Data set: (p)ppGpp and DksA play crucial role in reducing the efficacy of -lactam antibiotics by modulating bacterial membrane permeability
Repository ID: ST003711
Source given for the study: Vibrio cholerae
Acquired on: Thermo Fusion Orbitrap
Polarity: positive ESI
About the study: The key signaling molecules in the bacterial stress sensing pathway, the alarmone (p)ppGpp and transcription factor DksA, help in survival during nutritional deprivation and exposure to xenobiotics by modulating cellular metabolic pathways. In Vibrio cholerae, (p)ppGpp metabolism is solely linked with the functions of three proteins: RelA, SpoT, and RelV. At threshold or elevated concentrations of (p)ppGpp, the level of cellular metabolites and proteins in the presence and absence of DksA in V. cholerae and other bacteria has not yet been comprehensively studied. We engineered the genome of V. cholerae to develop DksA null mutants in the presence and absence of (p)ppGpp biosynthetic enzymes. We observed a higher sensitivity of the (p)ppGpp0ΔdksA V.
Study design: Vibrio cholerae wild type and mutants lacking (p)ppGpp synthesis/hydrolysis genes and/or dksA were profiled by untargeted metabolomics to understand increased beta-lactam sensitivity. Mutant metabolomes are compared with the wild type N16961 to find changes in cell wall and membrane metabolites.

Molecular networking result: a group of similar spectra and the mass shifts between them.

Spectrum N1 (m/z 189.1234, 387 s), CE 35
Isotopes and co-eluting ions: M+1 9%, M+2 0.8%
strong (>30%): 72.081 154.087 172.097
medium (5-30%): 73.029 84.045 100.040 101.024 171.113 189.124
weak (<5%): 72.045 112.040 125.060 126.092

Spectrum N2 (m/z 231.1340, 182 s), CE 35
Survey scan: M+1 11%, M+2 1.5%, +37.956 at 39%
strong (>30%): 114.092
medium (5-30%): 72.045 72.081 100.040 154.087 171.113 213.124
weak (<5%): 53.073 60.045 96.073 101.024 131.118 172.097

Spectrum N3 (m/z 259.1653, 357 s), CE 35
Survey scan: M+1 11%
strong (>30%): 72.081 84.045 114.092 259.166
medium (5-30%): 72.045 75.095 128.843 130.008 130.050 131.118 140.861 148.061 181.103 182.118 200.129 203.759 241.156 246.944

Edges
N2 vs N1: delta m/z 42.011, +C2H2O
N3 vs N2: delta m/z 28.031, +C2H4

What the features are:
N1: [M+H]+ of C8H16N2O3; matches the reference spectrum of NCCCCNC(=O)CCC(=O)O.
N2: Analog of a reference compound (CC(=O)NCCCCNCC(O)C(O)CO); mass difference -4.0313, -H4. That gives C10H18N2O4 ([M+H]+). Suggests four fewer hydrogens (two more double bonds or rings). The scaffold is a hypothesis.
N3: C12H23N2O4+; most likely C12H22N2O4 as [M+H]+. No structure assigned.
